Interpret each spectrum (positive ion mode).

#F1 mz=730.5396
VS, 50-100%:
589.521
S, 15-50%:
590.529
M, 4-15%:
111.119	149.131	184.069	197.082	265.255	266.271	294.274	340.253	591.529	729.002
Composition C40H77NO8P+; not identified further. Class: Glycerophospholipids. Observed at 12.0 min.
Peak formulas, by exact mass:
589.521 C38H69O4+
265.255 C18H33O+
197.082 C10H13O4+
149.131 C11H17+

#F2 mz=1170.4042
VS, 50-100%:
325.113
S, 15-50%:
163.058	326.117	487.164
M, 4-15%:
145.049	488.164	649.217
Tentative: 1-Kestoheptaose (C42H72O36, [M+NH4]+), OCC1OC(OC2(COC3(COC4(COC5(COC6(COC7(CO)OC(CO)C(O)C7O)OC(CO)C(O)C6O)OC(CO)C(O)C5O)OC(CO)C(O)C4O)OC(CO)C(O)C3O)OC(CO)C(O)C2O)C(O)C(O)C1O, or a close isomer. Compound class: Organic oxygen compounds > Organooxygen compounds. Observed at 2.8 min.

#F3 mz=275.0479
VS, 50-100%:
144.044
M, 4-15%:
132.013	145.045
C13H11N2O3S+; most likely C13H10N2O3S as [M+H]+. No structure assigned. Observed at 11.5 min.
Peak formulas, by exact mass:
144.044 C9H6NO+
132.013 C4H6NO2S+
Chance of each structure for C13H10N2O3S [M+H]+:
Indolokine A4, O=C(C1=NC(C(=O)O)CS1)c1c[nH]c2ccccc12 0.49
other 0.51

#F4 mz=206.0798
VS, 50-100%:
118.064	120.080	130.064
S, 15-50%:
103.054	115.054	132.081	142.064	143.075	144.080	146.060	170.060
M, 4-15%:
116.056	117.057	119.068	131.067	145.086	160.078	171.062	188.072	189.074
Formula C11H11NO3, ion [M+H]+. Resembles Indolelactic acid (O=C(O)C(O)Cc1c[nH]c2ccccc12) but not peak for peak; possibly an isomer. (Organoheterocyclic compounds > Indoles and derivatives). Observed at 9.8 min.
Peak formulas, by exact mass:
188.072 C11H10NO2+
170.060 C11H8NO+
146.060 C9H8NO+
144.080 C10H10N+
142.064 C10H8N+
132.081 C9H10N+
130.064 C9H8N+
118.064 C8H8N+
115.054 C9H7+

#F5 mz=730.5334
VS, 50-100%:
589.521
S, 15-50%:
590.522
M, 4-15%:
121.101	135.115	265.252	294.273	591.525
C40H77NO8P+; most likely C40H76NO8P as [M+H]+. No structure assigned. Class: Glycerophospholipids. Observed at 11.5 min.
Peak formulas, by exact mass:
589.521 C38H69O4+
265.252 C18H33O+
121.101 C9H13+

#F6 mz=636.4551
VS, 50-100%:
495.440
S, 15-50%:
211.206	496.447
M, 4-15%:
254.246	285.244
Composition C33H67NO8P+; not identified further. Class: Glycerophospholipids. Observed at 19.8 min.
Peak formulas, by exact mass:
495.440 C31H59O4+
285.244 C17H33O3+
254.246 C16H32NO+
211.206 C14H27O+

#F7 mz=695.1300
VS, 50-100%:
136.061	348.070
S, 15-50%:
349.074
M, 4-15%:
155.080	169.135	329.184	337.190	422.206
Composition C20H29N10O14P2+; not identified further. Observed at 9.1 min.
Peak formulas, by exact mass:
169.135 C9H17N2O+

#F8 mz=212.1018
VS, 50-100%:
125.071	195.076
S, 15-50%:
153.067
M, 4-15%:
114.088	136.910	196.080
C9H14N3O3+; most likely C9H13N3O3 as [M+H]+. No structure assigned. Class: Carboxylic acids and derivatives. Observed at 6.0 min.
Peak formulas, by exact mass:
195.076 C9H11N2O3+
153.067 C7H9N2O2+
125.071 C6H9N2O+
Chance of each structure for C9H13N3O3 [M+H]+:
NC(=O)CC1NC(=O)C2CCCN2C1=O (in silico) 0.06
2-amino-3-(4,6-dimethyl-2-oxopyrimidin-1-yl)propanoic acid, Cc1cc(C)n(CC(N)C(=O)O)c(=O)n1 0.04
other 0.90

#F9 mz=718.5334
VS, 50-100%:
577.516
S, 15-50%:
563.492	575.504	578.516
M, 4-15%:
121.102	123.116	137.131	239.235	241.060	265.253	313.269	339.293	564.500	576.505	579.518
C39H77NO8P+; most likely C39H76NO8P as [M+H]+. No structure assigned. Class: Glycerophospholipids. Observed at 11.3 min.
Peak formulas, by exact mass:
578.516 C36H68NO4+
577.516 C37H69O4+
575.504 C37H67O4+
564.500 C35H66NO4+
265.253 C18H33O+
241.060 C11H14O4P+
239.235 C16H31O+
123.116 C9H15+
121.102 C9H13+

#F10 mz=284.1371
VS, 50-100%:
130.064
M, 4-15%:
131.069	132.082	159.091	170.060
C16H18N3O2+; most likely C16H17N3O2 as [M+H]+. No structure assigned. Class: Carboxylic acids and derivatives. Observed at 9.5 min.
Peak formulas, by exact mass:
170.060 C11H8NO+
159.091 C10H11N2+
132.082 C9H10N+
130.064 C9H8N+
Chance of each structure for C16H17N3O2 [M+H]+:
cyclo(L-Trp-L-Pro), O=C1NC(Cc2c[nH]c3ccccc23)C(=O)N2CCCC12 0.47
other 0.53

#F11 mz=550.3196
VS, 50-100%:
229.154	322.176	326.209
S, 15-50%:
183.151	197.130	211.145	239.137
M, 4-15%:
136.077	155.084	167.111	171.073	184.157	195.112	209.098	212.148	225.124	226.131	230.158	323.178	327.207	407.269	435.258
C27H44N5O7+; most likely C27H43N5O7 as [M+H]+. No structure assigned. Observed at 9.6 min.
Peak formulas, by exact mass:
435.258 C22H35N4O5+
229.154 C11H21N2O3+
225.124 C11H17N2O3+
211.145 C11H19N2O2+
209.098 C15H13O+
197.130 C10H17N2O2+
195.112 C10H15N2O2+
183.151 C10H19N2O+
155.084 C12H11+
136.077 C8H10NO+

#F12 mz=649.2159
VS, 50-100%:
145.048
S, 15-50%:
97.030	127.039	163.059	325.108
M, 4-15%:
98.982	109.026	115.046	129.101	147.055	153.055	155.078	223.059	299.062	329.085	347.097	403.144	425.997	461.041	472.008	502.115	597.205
Composition C24H41O20+; not identified further. Class: Organooxygen compounds. Observed at 6.5 min.
Peak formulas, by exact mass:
461.041 C13H17O18+
403.144 C14H27O13+
347.097 C14H19O10+
329.085 C14H17O9+
325.108 C19H17O5+
299.062 C9H15O11+
223.059 C11H11O5+
163.059 C6H11O5+
153.055 C8H9O3+
145.048 C6H9O4+
127.039 C6H7O3+
97.030 C5H5O2+

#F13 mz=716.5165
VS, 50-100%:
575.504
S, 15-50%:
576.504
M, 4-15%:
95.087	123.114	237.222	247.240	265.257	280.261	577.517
Composition C39H75NO8P+; not identified further. Class: Glycerophospholipids. Observed at 18.9 min.
Peak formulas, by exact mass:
575.504 C37H67O4+
280.261 C18H34NO+
247.240 C18H31+
237.222 C16H29O+
95.087 C7H11+

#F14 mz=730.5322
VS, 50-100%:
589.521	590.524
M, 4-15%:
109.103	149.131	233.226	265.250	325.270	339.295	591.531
Composition C40H77NO8P+; not identified further. Class: Glycerophospholipids. Observed at 12.0 min.
Peak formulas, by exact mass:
590.524 C34H73NO4P+
589.521 C38H69O4+
265.250 C18H33O+
233.226 C17H29+
149.131 C11H17+
109.103 C8H13+

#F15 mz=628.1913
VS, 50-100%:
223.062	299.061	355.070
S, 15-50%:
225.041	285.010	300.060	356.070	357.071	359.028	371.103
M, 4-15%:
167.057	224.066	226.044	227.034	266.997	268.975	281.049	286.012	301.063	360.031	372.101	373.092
Formula only (level 4): ion C27H34NO16+; adduct uncertain. Observed at 12.4 min.
Peak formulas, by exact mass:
373.092 C19H17O8+
300.060 C8H14NO11+
299.061 C9H15O11+
285.010 C7H9O12+
281.049 C9H13O10+
268.975 C6H5O12+
266.997 C7H7O11+
227.034 C13H7O4+
223.062 C11H11O5+
167.057 C5H11O6+

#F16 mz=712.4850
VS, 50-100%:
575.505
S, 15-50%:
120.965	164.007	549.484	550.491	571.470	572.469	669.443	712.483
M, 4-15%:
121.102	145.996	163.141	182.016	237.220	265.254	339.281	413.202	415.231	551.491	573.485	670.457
C37H72NNaO8P+; most likely C37H72NO8P as [M+Na]+. No structure assigned. Class: Glycerophospholipids. Observed at 19.7 min.
Peak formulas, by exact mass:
712.483 precursor
669.443 C35H67NaO8P+
575.505 C35H68NaO4+
573.485 C35H66NaO4+
571.470 C35H64NaO4+
265.254 C18H33O+
164.007 C2H8NNaO4P+
145.996 C2H6NNaO3P+
121.102 C9H13+

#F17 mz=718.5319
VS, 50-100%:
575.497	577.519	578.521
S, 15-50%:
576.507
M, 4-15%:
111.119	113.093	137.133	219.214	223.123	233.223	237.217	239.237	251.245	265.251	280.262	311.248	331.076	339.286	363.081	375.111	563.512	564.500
C39H77NO8P+; most likely C39H76NO8P as [M+H]+. No structure assigned. Class: Glycerophospholipids. Observed at 11.8 min.
Peak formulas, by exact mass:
577.519 C37H69O4+
576.507 C33H71NO4P+
564.500 C35H66NO4+
563.512 C33H72O4P+
339.286 C21H39O3+
280.262 C18H34NO+
265.251 C18H33O+
239.237 C16H31O+
137.133 C10H17+

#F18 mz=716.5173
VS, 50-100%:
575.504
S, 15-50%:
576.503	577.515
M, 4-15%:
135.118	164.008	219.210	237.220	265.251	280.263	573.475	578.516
Composition C39H75NO8P+; not identified further. Class: Glycerophospholipids. Observed at 14.3 min.
Peak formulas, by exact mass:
575.504 C37H67O4+
280.263 C18H34NO+
265.251 C18H33O+
237.220 C16H29O+
219.210 C16H27+
135.118 C10H15+

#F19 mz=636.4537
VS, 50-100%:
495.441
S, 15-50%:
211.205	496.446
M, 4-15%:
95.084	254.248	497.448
C33H67NO8P+; most likely C33H66NO8P as [M+H]+. No structure assigned. Class: Glycerophospholipids. Observed at 19.1 min.
Peak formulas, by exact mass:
495.441 C31H59O4+
254.248 C16H32NO+
211.205 C14H27O+
95.084 C7H11+

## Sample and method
Species named by the depositors: Colostethus panamansis
Acquired on: maXis
Sample metadata: setting: ventral skin; medium: R2A broth; extract: ethyl acetate
Project: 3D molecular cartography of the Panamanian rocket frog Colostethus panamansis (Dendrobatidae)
